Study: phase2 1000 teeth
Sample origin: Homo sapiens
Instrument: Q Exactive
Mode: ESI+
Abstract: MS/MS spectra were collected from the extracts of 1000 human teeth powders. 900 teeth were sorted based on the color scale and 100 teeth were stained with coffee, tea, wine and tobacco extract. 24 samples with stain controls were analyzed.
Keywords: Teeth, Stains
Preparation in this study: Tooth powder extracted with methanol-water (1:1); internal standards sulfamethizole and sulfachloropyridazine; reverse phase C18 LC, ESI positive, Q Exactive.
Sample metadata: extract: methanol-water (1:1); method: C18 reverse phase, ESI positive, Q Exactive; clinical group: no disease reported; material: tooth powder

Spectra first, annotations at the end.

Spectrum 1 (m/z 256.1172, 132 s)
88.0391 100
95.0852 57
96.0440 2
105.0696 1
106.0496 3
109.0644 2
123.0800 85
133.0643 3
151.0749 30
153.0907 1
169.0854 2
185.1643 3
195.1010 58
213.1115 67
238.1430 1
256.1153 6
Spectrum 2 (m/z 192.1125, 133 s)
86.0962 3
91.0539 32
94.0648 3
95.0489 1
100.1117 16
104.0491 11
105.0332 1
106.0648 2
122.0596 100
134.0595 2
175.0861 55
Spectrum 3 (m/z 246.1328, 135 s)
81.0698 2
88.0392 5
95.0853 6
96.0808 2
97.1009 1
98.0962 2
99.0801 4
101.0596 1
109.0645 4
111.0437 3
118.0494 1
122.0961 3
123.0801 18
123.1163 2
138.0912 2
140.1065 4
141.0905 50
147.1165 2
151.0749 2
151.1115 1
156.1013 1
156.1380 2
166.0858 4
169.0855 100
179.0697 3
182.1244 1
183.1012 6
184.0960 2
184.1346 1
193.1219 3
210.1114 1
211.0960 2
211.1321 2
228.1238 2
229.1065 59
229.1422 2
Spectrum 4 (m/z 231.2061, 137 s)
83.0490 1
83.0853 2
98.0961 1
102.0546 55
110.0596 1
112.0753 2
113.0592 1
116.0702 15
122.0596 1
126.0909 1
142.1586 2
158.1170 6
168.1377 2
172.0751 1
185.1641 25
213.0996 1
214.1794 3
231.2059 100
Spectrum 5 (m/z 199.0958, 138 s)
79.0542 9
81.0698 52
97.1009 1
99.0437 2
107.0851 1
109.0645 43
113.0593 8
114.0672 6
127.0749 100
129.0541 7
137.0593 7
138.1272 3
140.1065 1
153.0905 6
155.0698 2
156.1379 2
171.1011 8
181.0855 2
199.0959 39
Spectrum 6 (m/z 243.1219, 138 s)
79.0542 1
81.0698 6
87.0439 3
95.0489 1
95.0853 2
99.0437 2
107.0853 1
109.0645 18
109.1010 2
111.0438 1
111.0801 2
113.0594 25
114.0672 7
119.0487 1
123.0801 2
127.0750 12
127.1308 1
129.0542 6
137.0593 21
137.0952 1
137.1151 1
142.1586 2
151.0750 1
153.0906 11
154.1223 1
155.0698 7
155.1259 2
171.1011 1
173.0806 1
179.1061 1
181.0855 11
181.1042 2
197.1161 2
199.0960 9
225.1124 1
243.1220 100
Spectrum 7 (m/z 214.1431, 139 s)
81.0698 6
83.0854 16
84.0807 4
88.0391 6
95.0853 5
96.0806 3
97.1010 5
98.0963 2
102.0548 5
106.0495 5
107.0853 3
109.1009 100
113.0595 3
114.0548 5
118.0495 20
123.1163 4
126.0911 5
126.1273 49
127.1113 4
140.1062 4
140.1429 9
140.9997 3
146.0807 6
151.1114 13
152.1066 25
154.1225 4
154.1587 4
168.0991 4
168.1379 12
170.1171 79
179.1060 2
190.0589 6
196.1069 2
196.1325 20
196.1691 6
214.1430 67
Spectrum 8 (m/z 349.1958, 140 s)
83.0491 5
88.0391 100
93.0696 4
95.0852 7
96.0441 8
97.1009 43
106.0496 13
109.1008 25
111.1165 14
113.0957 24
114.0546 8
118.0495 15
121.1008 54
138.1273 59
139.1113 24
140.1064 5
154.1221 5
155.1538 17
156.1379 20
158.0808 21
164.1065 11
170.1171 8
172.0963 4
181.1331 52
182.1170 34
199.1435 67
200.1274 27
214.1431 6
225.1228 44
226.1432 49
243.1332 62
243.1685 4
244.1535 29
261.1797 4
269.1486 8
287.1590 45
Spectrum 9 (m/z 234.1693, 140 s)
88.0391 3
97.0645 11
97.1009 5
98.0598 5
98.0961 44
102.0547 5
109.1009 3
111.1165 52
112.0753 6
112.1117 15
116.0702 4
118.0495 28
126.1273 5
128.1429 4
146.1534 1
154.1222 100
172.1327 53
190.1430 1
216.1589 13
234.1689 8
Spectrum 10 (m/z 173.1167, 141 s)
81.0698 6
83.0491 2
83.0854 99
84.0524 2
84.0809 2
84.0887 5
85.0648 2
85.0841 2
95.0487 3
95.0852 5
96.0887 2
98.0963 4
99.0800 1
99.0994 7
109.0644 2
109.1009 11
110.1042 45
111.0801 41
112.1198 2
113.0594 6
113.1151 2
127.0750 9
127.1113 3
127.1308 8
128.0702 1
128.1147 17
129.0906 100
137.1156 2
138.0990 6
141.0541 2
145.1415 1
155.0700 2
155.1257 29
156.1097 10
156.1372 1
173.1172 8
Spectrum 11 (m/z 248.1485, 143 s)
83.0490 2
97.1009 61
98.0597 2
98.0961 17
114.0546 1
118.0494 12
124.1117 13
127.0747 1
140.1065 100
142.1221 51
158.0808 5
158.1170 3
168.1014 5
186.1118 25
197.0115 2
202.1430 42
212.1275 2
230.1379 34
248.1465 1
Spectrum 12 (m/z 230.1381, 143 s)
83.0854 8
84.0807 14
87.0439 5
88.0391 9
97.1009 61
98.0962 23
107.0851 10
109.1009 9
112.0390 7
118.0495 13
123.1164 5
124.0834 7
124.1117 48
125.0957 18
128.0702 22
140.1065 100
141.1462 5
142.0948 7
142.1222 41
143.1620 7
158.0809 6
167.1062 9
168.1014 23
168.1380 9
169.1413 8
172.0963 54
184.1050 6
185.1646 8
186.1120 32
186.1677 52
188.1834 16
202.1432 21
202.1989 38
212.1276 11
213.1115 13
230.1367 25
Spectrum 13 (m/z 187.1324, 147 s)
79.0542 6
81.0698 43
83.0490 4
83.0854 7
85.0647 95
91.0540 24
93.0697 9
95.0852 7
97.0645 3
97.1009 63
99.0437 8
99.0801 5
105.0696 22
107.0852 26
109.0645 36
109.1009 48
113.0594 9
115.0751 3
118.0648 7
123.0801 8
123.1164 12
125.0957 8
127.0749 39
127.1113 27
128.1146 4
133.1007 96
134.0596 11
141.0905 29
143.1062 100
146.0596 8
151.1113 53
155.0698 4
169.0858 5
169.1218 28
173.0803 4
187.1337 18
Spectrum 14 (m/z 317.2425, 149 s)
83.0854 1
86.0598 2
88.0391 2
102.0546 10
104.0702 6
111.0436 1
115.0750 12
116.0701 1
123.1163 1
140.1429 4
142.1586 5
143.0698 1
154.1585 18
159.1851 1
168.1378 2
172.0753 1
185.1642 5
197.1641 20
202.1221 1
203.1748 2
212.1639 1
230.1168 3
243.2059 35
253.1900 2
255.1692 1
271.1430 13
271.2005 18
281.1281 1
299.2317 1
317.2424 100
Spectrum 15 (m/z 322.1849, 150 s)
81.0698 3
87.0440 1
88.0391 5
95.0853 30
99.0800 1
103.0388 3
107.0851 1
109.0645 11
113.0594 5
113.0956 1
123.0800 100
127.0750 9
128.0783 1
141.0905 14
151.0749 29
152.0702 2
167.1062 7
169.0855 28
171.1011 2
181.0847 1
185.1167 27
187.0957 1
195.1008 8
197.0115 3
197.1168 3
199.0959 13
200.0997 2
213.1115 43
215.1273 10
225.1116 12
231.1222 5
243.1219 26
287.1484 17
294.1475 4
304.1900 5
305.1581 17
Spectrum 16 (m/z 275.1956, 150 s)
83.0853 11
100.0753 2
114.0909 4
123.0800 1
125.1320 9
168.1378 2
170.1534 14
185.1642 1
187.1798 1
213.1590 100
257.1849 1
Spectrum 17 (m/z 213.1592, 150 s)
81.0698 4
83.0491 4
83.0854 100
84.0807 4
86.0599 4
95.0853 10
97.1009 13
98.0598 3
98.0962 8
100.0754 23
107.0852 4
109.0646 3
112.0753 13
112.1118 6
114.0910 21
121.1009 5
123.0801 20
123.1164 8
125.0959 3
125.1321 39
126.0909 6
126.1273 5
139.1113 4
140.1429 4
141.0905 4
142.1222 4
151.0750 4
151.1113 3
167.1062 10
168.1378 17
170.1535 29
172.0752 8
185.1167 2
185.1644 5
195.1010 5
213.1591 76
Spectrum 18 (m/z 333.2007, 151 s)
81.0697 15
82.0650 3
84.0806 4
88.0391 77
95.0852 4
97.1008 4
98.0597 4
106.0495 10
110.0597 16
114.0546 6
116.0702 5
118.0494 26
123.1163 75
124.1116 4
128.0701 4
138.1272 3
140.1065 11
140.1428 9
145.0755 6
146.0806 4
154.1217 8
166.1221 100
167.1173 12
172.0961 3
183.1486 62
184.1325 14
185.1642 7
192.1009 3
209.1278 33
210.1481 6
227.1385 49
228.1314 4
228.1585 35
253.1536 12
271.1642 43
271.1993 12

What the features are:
1 (256.1172): Best ion formula, uncertain: C12H18NO5+.
Peak formulas, by exact mass: 256.1153: C12H18NO5+ (precursor); 213.1115: C11H17O4+ loss of HNCO; 195.1010: C11H15O3+ loss of CH3NO2; 151.0749: C9H11O2+; 123.0800: C8H11O+; 95.0852: C7H11+; 88.0391: C3H6NO2+
2 (192.1125): The ion is C10H14N3O+.
Peak formulas, by exact mass: 175.0861: C10H11N2O+ loss of NH3; 122.0596: C7H8NO+ loss of C3H6N2; 104.0491: C7H6N+ loss of C3H8N2O; 91.0539: C7H7+
Candidates, with the chance of each: N-(2-cyanoethyl)-N-phenylformamide, N#CCCN(C=O)c1ccccc1 as [M+NH4]+ (0.30); N-(3-amino-3-iminopropyl)benzamide, N=C(N)CCNC(=O)c1ccccc1 as [M+H]+ (0.11); 3-[(E)-benzylideneamino]oxypropanenitrile, N#CCCON=Cc1ccccc1 as [M+NH4]+ (0.04); something else (0.55)
3 (246.1328): C11H20NO5+; most likely C11H16O5 as [M+NH4]+. No structure assigned.
Peak formulas, by exact mass: 229.1065: C11H17O5+ loss of NH3; 183.1012: C10H15O3+ loss of CH5NO2; 169.0855: C9H13O3+ loss of C2H7NO2; 166.0858: C9H12NO2+ loss of C2H8O3; 141.0905: C8H13O2+; 123.0801: C8H11O+; 95.0853: C7H11+
4 (231.2061): The ion is C12H27N2O2+.
Peak formulas, by exact mass: 231.2059: C12H27N2O2+ (precursor); 214.1794: C12H24NO2+ loss of NH3; 185.1641: C10H21N2O+ loss of C2H6O; 158.1170: C8H16NO2+ loss of C4H11N; 116.0702: C5H10NO2+; 102.0546: C4H8NO2+
5 (199.0958): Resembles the [M+H]+ spectrum of 3,4-dimethoxy-5-hydroxybenzaldehyde (COC(=CO)C(=CCC=O)OC, m/z 173.0808); the precursor differs by +C2H2. Formula C10H14O4, [M+H]+. The scaffold is a hypothesis.
Peak formulas, by exact mass: 199.0959: C10H15O4+ (precursor); 181.0855: C10H13O3+ loss of H2O; 155.0698: C8H11O3+ loss of C2H4O; 137.0593: C8H9O2+ loss of C2H6O2; 127.0749: C7H11O2+ loss of C3H4O2; 113.0593: C6H9O2+ loss of C4H6O2; 109.0645: C7H9O+ loss of C3H6O3; 99.0437: C5H7O2+; 81.0698: C6H9+
6 (243.1219): Best ion formula, uncertain: C12H19O5+.
Peak formulas, by exact mass: 243.1220: C12H19O5+ (precursor); 225.1124: C12H17O4+ loss of H2O; 199.0960: C10H15O4+ loss of C2H4O; 197.1161: C11H17O3+ loss of CH2O2; 181.0855: C10H13O3+ loss of C2H6O2; 179.1061: C11H15O2+ loss of CH2O2 + H2O; 173.0806: C8H13O4+ loss of C4H6O; 171.1011: C9H15O3+ loss of C3H4O2; 155.0698: C8H11O3+ loss of C4H8O2; 153.0906: C9H13O2+ loss of C3H6O3; 137.0952: C9H13O+; 137.0593: C8H9O2+; 129.0542: C6H9O3+; 127.0750: C7H11O2+; 123.0801: C8H11O+; 119.0487: C8H7O+; 113.0594: C6H9O2+; 111.0801: C7H11O+; 111.0438: C6H7O2+; 109.1010: C8H13+; 109.0645: C7H9O+; 99.0437: C5H7O2+; 95.0853: C7H11+; 95.0489: C6H7O+; 87.0439: C4H7O2+; 81.0698: C6H9+; 79.0542: C6H7+
7 (214.1431): The ion is C11H20NO3+. Likely class: Carboxylic acids and derivatives.
Peak formulas, by exact mass: 214.1430: C11H20NO3+ (precursor); 196.1325: C11H18NO2+ loss of H2O; 170.1171: C9H16NO2+ loss of C2H4O; 168.1379: C10H18NO+ loss of CH2O2; 152.1066: C9H14NO+ loss of C2H6O2; 151.1114: C10H15O+ loss of CH5NO2; 146.0807: C6H12NO3+ loss of C5H8; 140.1429: C9H18N+ loss of C2H2O3; 140.1062: C8H14NO+ loss of C3H6O2; 126.1273: C8H16N+ loss of C3H4O3; 126.0911: C7H12NO+ loss of C4H8O2; 118.0495: C4H8NO3+ loss of C7H12; 114.0548: C5H8NO2+; 109.1009: C8H13+; 106.0495: C3H8NO3+; 102.0548: C4H8NO2+; 97.1010: C7H13+; 95.0853: C7H11+; 88.0391: C3H6NO2+; 84.0807: C5H10N+; 83.0854: C6H11+; 81.0698: C6H9+
8 (349.1958): Formula only (level 4): C15H28N2O7, [M+H]+.
Peak formulas, by exact mass: 287.1590: C13H23N2O5+ loss of C2H6O2; 269.1486: C13H21N2O4+ loss of C2H8O3; 261.1797: C12H25N2O4+ loss of C3H4O3; 244.1535: C12H22NO4+; 243.1332: C11H19N2O4+; 226.1432: C12H20NO3+; 214.1431: C11H20NO3+; 200.1274: C10H18NO3+; 199.1435: C10H19N2O2+; 182.1170: C10H16NO2+; 181.1331: C10H17N2O+; 172.0963: C8H14NO3+; 170.1171: C9H16NO2+; 164.1065: C10H14NO+; 158.0808: C7H12NO3+; 156.1379: C9H18NO+; 155.1538: C9H19N2+; 154.1221: C9H16NO+; 140.1064: C8H14NO+; 139.1113: C9H15O+; 138.1273: C9H16N+; 121.1008: C9H13+; 118.0495: C4H8NO3+; 114.0546: C5H8NO2+; 113.0957: C7H13O+; 111.1165: C8H15+; 109.1008: C8H13+; 106.0496: C3H8NO3+; 97.1009: C7H13+; 96.0441: C5H6NO+; 95.0852: C7H11+; 93.0696: C7H9+; 88.0391: C3H6NO2+; 83.0491: C5H7O+
9 (234.1693): The ion is C11H24NO4+.
Peak formulas, by exact mass: 234.1689: C11H24NO4+ (precursor); 216.1589: C11H22NO3+ loss of H2O; 172.1327: C9H18NO2+ loss of C2H6O2; 154.1222: C9H16NO+ loss of C2H8O3; 128.1429: C8H18N+; 126.1273: C8H16N+; 118.0495: C4H8NO3+; 116.0702: C5H10NO2+; 112.1117: C7H14N+; 112.0753: C6H10NO+; 111.1165: C8H15+; 102.0547: C4H8NO2+; 98.0961: C6H12N+; 98.0598: C5H8NO+; 97.1009: C7H13+; 97.0645: C6H9O+
10 (173.1167): The ion is C9H17O3+.
Peak formulas, by exact mass: 173.1172: C9H17O3+ (precursor); 129.0906: C7H13O2+ loss of C2H4O; 127.0750: C7H11O2+ loss of C2H6O; 113.0594: C6H9O2+ loss of C3H8O; 111.0801: C7H11O+ loss of C2H6O2; 109.1009: C8H13+ loss of CH2O2 + H2O; 95.0852: C7H11+ loss of C2H6O3; 83.0854: C6H11+ loss of C3H6O3; 81.0698: C6H9+ loss of C3H8O3
11 (248.1485): C11H22NO5+; most likely C11H21NO5 as [M+H]+. No structure assigned. Likely class: Carboxylic acids and derivatives.
Peak formulas, by exact mass: 248.1465: C11H22NO5+ (precursor); 230.1379: C11H20NO4+ loss of H2O; 202.1430: C10H20NO3+ loss of CH2O2; 186.1118: C9H16NO3+ loss of C2H6O2; 168.1014: C9H14NO2+ loss of C2H8O3; 158.0808: C7H12NO3+ loss of C4H10O2; 142.1221: C8H16NO+; 140.1065: C8H14NO+; 124.1117: C8H14N+; 118.0494: C4H8NO3+; 98.0961: C6H12N+; 97.1009: C7H13+
12 (230.1381): The ion is C11H20NO4+.
Peak formulas, by exact mass: 230.1367: C11H20NO4+ (precursor); 213.1115: C11H17O4+ loss of NH3; 212.1276: C11H18NO3+ loss of H2O; 202.1432: C10H20NO3+ loss of CO; 186.1120: C9H16NO3+ loss of C2H4O; 172.0963: C8H14NO3+ loss of C3H6O; 168.1380: C10H18NO+ loss of CH2O3; 168.1014: C9H14NO2+ loss of C2H6O2; 167.1062: C10H15O2+ loss of CH5NO2; 158.0809: C7H12NO3+ loss of C4H8O; 142.1222: C8H16NO+ loss of C3H4O3; 140.1065: C8H14NO+ loss of C3H6O3; 128.0702: C6H10NO2+; 125.0957: C8H13O+; 124.1117: C8H14N+; 123.1164: C9H15+; 118.0495: C4H8NO3+; 112.0390: C5H6NO2+; 109.1009: C8H13+; 107.0851: C8H11+; 98.0962: C6H12N+; 97.1009: C7H13+; 88.0391: C3H6NO2+; 87.0439: C4H7O2+; 84.0807: C5H10N+; 83.0854: C6H11+
13 (187.1324): C10H19O3+; most likely C10H18O3 as [M+H]+. No structure assigned.
Peak formulas, by exact mass: 187.1337: C10H19O3+ (precursor); 169.1218: C10H17O2+ loss of H2O; 151.1113: C10H15O+ loss of 2 H2O; 143.1062: C8H15O2+ loss of C2H4O; 141.0905: C8H13O2+ loss of C2H6O; 133.1007: C10H13+ loss of 3 H2O; 127.1113: C8H15O+ loss of C2H4O2; 127.0749: C7H11O2+ loss of C3H8O; 125.0957: C8H13O+ loss of C2H6O2; 123.1164: C9H15+ loss of CH2O2 + H2O; 123.0801: C8H11O+ loss of C2H8O2; 113.0594: C6H9O2+ loss of C4H10O; 109.1009: C8H13+ loss of C2H6O3; 109.0645: C7H9O+ loss of C3H10O2; 107.0852: C8H11+ loss of C2H8O3; 105.0696: C8H9+ loss of C2H10O3; 99.0801: C6H11O+ loss of C4H8O2; 99.0437: C5H7O2+ loss of C5H12O; 97.1009: C7H13+ loss of C3H6O3; 95.0852: C7H11+ loss of C3H8O3; 93.0697: C7H9+ loss of C3H10O3; 91.0540: C7H7+ loss of C3H12O3; 85.0647: C5H9O+; 83.0854: C6H11+; 83.0490: C5H7O+; 81.0698: C6H9+; 79.0542: C6H7+
14 (317.2425): C16H33N2O4+; most likely C16H32N2O4 as [M+H]+. No structure assigned.
Peak formulas, by exact mass: 317.2424: C16H33N2O4+ (precursor); 271.2005: C14H27N2O3+ loss of C2H6O; 253.1900: C14H25N2O2+ loss of C2H8O2; 243.2059: C13H27N2O2+ loss of C3H6O2; 203.1748: C10H23N2O2+; 197.1641: C11H21N2O+; 185.1642: C10H21N2O+; 168.1378: C10H18NO+; 154.1585: C10H20N+; 142.1586: C9H20N+; 140.1429: C9H18N+; 115.0750: C6H11O2+; 104.0702: C4H10NO2+; 102.0546: C4H8NO2+; 88.0391: C3H6NO2+; 86.0598: C4H8NO+
15 (322.1849): C14H28NO7+; most likely C14H24O7 as [M+NH4]+. No structure assigned.
Peak formulas, by exact mass: 305.1581: C14H25O7+ loss of NH3; 287.1484: C14H23O6+ loss of H2O + NH3; 243.1219: C12H19O5+ loss of C2H9NO2; 231.1222: C11H19O5+ loss of C3H9NO2; 225.1116: C12H17O4+ loss of C2H11NO3; 215.1273: C11H19O4+; 213.1115: C11H17O4+; 195.1008: C11H15O3+; 185.1167: C10H17O3+; 169.0855: C9H13O3+; 167.1062: C10H15O2+; 151.0749: C9H11O2+; 141.0905: C8H13O2+; 127.0750: C7H11O2+; 123.0800: C8H11O+; 113.0594: C6H9O2+; 109.0645: C7H9O+; 95.0853: C7H11+
16 (275.1956): C13H27N2O4+; most likely C13H26N2O4 as [M+H]+. No structure assigned. Likely class: Carboxylic acids and derivatives.
Peak formulas, by exact mass: 213.1590: C11H21N2O2+ loss of C2H6O2; 170.1534: C10H20NO+; 125.1320: C9H17+; 114.0909: C6H12NO+; 83.0853: C6H11+
17 (213.1592): C11H21N2O2+; most likely C11H20N2O2 as [M+H]+. No structure assigned.
Peak formulas, by exact mass: 213.1591: C11H21N2O2+ (precursor); 185.1644: C10H21N2O+ loss of CO; 170.1535: C10H20NO+ loss of HNCO; 168.1378: C10H18NO+ loss of CH3NO; 167.1062: C10H15O2+ loss of CH6N2; 142.1222: C8H16NO+ loss of C3H5NO; 141.0905: C8H13O2+ loss of C3H8N2; 126.1273: C8H16N+ loss of C3H5NO2; 126.0909: C7H12NO+ loss of C4H9NO; 125.1321: C9H17+ loss of C2H4N2O2; 123.1164: C9H15+ loss of C2H6N2O2; 123.0801: C8H11O+ loss of C3H10N2O; 121.1009: C9H13+ loss of C2H8N2O2; 114.0910: C6H12NO+ loss of C5H9NO; 112.1118: C7H14N+; 112.0753: C6H10NO+; 107.0852: C8H11+; 100.0754: C5H10NO+; 98.0962: C6H12N+; 97.1009: C7H13+; 95.0853: C7H11+; 83.0854: C6H11+; 81.0698: C6H9+
18 (333.2007): C15H29N2O6+; most likely C15H28N2O6 as [M+H]+. No structure assigned.
Peak formulas, by exact mass: 271.1642: C13H23N2O4+ loss of C2H6O2; 253.1536: C13H21N2O3+ loss of C2H8O3; 228.1585: C12H22NO3+; 227.1385: C11H19N2O3+; 210.1481: C12H20NO2+; 185.1642: C10H21N2O+; 184.1325: C10H18NO2+; 183.1486: C10H19N2O+; 167.1173: C9H15N2O+; 166.1221: C10H16NO+; 154.1217: C9H16NO+; 146.0806: C6H12NO3+; 145.0755: C9H9N2+; 140.1428: C9H18N+; 140.1065: C8H14NO+; 124.1116: C8H14N+; 123.1163: C9H15+; 118.0494: C4H8NO3+; 116.0702: C5H10NO2+; 114.0546: C5H8NO2+; 110.0597: C6H8NO+; 106.0495: C3H8NO3+; 95.0852: C7H11+; 88.0391: C3H6NO2+; 81.0697: C6H9+
